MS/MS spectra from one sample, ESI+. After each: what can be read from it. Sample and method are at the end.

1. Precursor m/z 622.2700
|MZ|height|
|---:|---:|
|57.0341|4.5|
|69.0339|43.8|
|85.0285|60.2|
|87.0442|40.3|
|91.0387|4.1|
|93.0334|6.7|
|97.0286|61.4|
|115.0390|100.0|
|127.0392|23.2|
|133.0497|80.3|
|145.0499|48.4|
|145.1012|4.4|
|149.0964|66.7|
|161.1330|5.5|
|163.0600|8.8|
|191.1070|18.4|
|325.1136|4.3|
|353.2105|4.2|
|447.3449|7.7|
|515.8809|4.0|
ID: Likely formula C27H40O15 ([M+NH4]+, ion C27H44NO15+). Class: Fatty Acyls. Elutes at 2.8 min.

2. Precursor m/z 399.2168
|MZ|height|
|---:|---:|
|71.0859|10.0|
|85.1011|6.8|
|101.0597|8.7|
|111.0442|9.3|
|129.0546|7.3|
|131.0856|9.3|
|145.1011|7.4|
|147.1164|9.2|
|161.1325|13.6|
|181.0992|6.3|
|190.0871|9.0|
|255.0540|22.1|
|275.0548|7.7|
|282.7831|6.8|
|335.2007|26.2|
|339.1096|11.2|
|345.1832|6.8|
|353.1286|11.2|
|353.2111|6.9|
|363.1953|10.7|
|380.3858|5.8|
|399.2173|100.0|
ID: The ion is C24H31O5+. Elutes at 2.8 min.
Candidates for C24H30O5 [M+H]+, with the chance of each: CC12CCC3C(CCC4=CC(O)CCC43C=O)C1(O)CCC2c1ccc(=O)oc1 0.15 | CC12CCC3C(CCC4(O)CC(O)CCC34C=O)C1=CCC2c1ccc(=O)oc1 0.11 | something else 0.74

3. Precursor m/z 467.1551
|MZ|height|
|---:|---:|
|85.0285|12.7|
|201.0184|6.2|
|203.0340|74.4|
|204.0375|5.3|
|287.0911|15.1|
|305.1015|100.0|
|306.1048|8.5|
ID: Likely formula C22H26O11 ([M+H]+, ion C22H27O11+). Class: Coumarins and derivatives. Elutes at 2.8 min.
Candidates for C22H26O11 [M+H]+, with the chance of each: CC(C)(OC1OC(CO)C(O)C(O)C1O)C(O)COc1c2ccoc2cc2oc(=O)ccc12 0.27 | CC(C)(OC1OC(CO)C(O)C(O)C1O)C(O)COc1c2occc2cc2ccc(=O)oc12 0.04 | something else 0.69

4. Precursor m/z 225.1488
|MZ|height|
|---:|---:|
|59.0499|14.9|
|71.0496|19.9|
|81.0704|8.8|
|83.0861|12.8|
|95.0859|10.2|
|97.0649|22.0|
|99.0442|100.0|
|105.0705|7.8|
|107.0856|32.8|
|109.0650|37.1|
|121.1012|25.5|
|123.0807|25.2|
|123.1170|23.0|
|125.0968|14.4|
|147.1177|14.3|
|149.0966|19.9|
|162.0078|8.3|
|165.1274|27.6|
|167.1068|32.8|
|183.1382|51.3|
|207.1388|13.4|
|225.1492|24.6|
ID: The ion is C13H21O3+. Elutes at 2.8 min.

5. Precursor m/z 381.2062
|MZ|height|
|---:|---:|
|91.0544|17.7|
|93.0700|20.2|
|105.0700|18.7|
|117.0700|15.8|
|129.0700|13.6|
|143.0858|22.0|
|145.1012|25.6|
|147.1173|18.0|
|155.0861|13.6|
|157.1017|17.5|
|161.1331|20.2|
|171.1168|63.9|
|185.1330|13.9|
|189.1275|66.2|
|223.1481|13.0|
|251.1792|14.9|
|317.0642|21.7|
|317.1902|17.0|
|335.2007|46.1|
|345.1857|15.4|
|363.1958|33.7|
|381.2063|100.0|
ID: The ion is C24H29O4+. Elutes at 2.9 min.

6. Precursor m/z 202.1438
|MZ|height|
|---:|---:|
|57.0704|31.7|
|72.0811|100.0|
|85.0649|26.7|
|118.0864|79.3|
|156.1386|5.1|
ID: Likely formula C10H19NO3 ([M+H]+, ion C10H20NO3+). Class: Carboxylic acids and derivatives. Elutes at 2.9 min.
Candidates for C10H19NO3 [M+H]+, with the chance of each: 3-methyl-2-(2-methylbutanoylamino)butanoic acid, CCC(C)C(=O)NC(C(=O)O)C(C)C (in silico) 0.07 | CC(C)CC(=O)NC(C(=O)O)C(C)C 0.04 | something else 0.89

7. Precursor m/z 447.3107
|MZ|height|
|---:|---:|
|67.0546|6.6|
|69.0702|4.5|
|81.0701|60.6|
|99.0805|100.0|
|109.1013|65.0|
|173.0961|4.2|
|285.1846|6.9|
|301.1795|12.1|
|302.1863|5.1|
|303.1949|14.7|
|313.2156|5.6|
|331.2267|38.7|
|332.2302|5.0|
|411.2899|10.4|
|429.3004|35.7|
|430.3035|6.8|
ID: [M+H-H2O]+ of Ecdysone (C27H44O6); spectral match. CC(C(O)CCC(C)(C)O)C1CCC2(O)C3=CC(=O)C4CC(O)C(O)CC4(C)C3CCC12C. Class: Steroids and steroid derivatives. Elutes at 2.9 min.

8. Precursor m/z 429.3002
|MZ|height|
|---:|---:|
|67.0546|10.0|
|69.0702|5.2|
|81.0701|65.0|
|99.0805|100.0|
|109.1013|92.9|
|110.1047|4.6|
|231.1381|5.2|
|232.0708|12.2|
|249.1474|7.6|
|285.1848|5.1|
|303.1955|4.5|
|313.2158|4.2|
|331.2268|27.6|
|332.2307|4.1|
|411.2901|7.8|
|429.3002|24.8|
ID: The ion is C27H41O4+. Elutes at 2.9 min.

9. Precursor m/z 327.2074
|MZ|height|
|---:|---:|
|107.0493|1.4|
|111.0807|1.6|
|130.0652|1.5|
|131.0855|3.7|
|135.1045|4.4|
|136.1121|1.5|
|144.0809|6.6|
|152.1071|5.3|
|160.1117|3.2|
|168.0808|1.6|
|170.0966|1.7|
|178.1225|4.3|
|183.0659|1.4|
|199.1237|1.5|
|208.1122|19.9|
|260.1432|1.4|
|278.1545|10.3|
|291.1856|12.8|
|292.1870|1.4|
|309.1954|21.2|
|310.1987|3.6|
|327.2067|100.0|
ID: Likely formula C20H26N2O2 ([M+H]+, ion C20H27N2O2+). Elutes at 3.0 min.
Candidates for C20H26N2O2 [M+H]+, with the chance of each: CC=C1CN(C)C2Cc3c([nH]c4ccccc34)C(O)CC1C2CO (in silico) 0.13 | CC=C(CO)C1CC2c3[nH]c4ccccc4c3CC(C1CO)N2C (in silico) 0.04 | something else 0.83

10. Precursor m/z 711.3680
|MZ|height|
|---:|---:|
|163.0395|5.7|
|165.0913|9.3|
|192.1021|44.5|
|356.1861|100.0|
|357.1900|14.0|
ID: The ion is C42H51N2O8+. Class: Protoberberine alkaloids and derivatives. Elutes at 3.0 min.

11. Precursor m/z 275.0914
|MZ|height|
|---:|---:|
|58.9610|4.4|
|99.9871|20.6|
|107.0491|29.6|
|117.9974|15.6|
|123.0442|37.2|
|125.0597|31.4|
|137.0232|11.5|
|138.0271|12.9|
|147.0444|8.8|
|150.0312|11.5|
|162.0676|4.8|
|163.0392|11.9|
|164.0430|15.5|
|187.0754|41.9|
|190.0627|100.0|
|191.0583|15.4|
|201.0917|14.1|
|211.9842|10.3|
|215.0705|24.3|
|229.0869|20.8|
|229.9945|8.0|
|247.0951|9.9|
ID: The ion is C15H15O5+. Class: Benzopyrans. Elutes at 3.1 min.

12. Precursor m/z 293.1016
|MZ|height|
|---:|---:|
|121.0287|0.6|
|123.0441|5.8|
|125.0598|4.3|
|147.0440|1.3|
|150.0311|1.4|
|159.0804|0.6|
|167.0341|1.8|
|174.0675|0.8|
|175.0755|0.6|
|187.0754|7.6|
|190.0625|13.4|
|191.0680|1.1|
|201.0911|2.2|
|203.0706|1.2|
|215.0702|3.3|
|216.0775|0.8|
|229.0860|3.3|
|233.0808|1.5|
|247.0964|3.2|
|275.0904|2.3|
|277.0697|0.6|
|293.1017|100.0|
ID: [M+H]+ of 5-hydroxy-7-(hydroxymethyl)-2-methyl-2-(5-oxooxolan-2-yl)-3H-chromen-4-one (C15H16O6); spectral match. CC1(C2CCC(=O)O2)CC(=O)c2c(O)cc(CO)cc2O1. Compound class: Organoheterocyclic compounds / Benzopyrans. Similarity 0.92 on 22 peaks. Elutes at 3.1 min.

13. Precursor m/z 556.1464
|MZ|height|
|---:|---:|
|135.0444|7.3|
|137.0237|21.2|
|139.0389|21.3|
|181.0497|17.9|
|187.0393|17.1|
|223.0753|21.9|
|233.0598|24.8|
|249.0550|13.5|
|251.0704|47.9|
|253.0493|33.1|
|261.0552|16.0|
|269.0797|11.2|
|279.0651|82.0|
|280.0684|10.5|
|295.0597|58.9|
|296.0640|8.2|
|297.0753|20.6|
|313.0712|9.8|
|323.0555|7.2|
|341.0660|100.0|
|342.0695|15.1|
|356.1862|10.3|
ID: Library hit: Lithospermic acid; C27H22O12; [M+NH4]+; O=C(C=Cc1ccc(O)c2c1C(C(=O)O)C(c1ccc(O)c(O)c1)O2)OC(Cc1ccc(O)c(O)c1)C(=O)O. Could also be O=C(O)C=Cc1ccc(O)c2c1C(C(=O)OC(Cc1ccc(O)c(O)c1)C(=O)O)C(c1ccc(O)c(O)c1)O2. Class: Phenylpropanoids and polyketides / 2-arylbenzofuran flavonoids. Elutes at 3.1 min.

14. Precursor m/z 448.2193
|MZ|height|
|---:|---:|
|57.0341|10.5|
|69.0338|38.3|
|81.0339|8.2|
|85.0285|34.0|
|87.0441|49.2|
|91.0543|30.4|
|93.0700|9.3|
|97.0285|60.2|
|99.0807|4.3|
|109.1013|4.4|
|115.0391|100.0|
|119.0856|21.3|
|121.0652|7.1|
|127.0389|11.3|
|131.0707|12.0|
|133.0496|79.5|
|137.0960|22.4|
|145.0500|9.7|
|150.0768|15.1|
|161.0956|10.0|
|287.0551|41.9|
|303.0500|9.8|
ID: Likely formula C20H30O10 ([M+NH4]+, ion C20H34NO10+). Elutes at 3.1 min.
Candidates for C20H30O10 [M+NH4]+, with the chance of each: CCCC#CC#CCCOC1OC(COC2OCC(O)(CO)C2O)C(O)C(O)C1O (in silico) 0.09 | OCC1(O)COC(OCC2OC(OCCCc3ccccc3)C(O)C(O)C2O)C1O (in silico) 0.03 | something else 0.88

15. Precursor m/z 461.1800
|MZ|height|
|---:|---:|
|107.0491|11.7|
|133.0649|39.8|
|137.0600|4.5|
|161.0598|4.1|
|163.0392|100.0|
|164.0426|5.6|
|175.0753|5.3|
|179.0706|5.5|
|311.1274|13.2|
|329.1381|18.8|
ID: Likely formula C24H28O9 ([M+H]+, ion C24H29O9+). Class: Diarylheptanoids. Elutes at 3.1 min.
Candidates for C24H28O9 [M+H]+, with the chance of each: O=C(C=Cc1ccc(O)c(O)c1)CC(CCc1ccc(O)cc1)OC1OCC(O)C(O)C1O (in silico) 0.15 | something else 0.85

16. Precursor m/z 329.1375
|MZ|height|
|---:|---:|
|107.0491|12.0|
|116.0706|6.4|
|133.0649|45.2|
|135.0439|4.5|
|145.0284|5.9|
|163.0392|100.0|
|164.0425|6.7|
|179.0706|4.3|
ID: Likely formula C19H20O5 ([M+H]+, ion C19H21O5+). Class: Diarylheptanoids. Elutes at 3.1 min.
Candidates for C19H20O5 [M+H]+, with the chance of each: O=C(C=Cc1ccc(O)c(O)c1)CC(O)CCc1ccc(O)cc1 0.49 | something else 0.51

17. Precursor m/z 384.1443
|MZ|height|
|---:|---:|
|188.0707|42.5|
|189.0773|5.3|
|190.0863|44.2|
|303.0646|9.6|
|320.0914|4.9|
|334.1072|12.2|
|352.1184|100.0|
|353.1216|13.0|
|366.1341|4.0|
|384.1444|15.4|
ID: [M+H]+, C21H21NO6, c12ccc3c(c1OCO2)C(OC)OC1c2cc4c(cc2CCN(C)C31)OCO4, Rhoeadine [level 2]. Belongs to Alkaloids and derivatives / Rhoeadine alkaloids. Elutes at 3.1 min.

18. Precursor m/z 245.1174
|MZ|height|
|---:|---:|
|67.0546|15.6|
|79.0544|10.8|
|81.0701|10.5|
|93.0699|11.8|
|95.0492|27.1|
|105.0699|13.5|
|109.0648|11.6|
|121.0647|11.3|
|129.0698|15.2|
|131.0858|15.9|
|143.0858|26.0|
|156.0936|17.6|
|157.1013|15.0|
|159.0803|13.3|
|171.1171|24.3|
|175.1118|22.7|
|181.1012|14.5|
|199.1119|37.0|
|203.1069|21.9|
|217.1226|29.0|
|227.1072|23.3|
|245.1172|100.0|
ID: The ion is C15H17O3+. Elutes at 3.2 min.

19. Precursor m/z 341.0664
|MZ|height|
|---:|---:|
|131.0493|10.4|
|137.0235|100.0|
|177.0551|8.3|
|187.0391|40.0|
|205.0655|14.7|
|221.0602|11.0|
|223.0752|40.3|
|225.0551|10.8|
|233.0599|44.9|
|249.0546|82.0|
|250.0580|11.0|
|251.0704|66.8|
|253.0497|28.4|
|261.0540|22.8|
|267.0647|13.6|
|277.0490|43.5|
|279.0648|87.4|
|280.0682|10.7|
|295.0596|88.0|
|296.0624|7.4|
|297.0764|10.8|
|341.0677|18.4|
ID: The ion is C18H13O7+. Elutes at 3.2 min.

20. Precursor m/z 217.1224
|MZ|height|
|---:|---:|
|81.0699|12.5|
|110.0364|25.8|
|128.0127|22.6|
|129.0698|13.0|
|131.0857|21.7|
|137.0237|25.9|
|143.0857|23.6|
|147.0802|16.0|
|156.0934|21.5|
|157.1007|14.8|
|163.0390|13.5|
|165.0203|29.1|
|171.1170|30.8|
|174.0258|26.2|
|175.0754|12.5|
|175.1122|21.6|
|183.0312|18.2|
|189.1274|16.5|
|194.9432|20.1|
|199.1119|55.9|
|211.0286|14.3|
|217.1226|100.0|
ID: The ion is C14H17O2+. Elutes at 3.2 min.

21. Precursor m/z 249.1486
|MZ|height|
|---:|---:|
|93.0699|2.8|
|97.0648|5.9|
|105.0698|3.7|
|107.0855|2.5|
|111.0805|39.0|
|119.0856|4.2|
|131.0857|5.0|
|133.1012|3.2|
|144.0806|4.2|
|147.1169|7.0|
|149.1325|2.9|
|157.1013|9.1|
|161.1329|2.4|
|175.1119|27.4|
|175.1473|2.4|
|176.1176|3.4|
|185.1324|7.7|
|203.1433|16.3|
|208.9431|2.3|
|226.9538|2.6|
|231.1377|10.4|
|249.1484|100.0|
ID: The ion is C15H21O3+. Class: Prenol lipids. Elutes at 3.2 min.

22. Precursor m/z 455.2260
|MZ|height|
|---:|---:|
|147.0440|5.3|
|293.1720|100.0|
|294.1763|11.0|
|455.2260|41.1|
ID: Likely formula C21H36O9 ([M+Na]+, ion C21H36NaO9+). Elutes at 3.2 min.

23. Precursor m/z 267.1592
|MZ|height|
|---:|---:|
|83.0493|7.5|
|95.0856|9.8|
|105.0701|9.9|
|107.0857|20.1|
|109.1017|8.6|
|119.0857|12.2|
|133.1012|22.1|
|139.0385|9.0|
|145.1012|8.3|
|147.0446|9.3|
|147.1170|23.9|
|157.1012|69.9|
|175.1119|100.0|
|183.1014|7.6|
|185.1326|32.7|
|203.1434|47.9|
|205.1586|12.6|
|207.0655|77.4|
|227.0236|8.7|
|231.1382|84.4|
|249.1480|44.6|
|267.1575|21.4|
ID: The ion is C15H23O4+. Class: Prenol lipids. Elutes at 3.3 min.

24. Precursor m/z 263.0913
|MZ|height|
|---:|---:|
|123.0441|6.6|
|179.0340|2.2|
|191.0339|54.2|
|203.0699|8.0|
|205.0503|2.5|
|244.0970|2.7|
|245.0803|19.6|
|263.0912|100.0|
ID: Likely formula C14H14O5 ([M+H]+, ion C14H15O5+). Elutes at 3.3 min.
Candidates for C14H14O5 [M+H]+, with the chance of each: Khellactone, CC1(C)Oc2ccc3ccc(=O)oc3c2C(O)C1O 0.26 | Rutaretin, CC(C)(O)C1Cc2cc3ccc(=O)oc3c(O)c2O1 0.11 | CC1(C)Oc2ccc3c(=O)ccoc3c2C(O)C1O 0.09 | Smyrindiol, CC(C)(O)C1Oc2cc3oc(=O)ccc3cc2C1O 0.05 | CC1(C)Oc2cc3oc(=O)ccc3cc2C(O)C1O 0.03 | something else 0.46

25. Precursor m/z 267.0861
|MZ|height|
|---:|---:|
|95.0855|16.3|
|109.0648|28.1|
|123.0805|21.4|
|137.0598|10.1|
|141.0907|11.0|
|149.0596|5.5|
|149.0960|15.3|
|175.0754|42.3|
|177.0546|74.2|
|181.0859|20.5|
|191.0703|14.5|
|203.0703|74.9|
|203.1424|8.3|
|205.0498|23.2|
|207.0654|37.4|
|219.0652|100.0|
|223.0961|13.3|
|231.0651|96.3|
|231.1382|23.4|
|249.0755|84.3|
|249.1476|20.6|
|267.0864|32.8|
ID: The ion is C13H15O6+. Elutes at 3.4 min.

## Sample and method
MS platform: Q-Exactive plus
Study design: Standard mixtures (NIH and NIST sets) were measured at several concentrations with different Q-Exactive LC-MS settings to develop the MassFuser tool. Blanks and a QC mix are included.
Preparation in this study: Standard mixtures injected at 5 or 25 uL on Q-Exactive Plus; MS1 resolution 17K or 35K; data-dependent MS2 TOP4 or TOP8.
Run type: standard
Material: NIH standard mixture
Method: MS1 resolution 17K, TOP8
Dose: concentration level 1
Data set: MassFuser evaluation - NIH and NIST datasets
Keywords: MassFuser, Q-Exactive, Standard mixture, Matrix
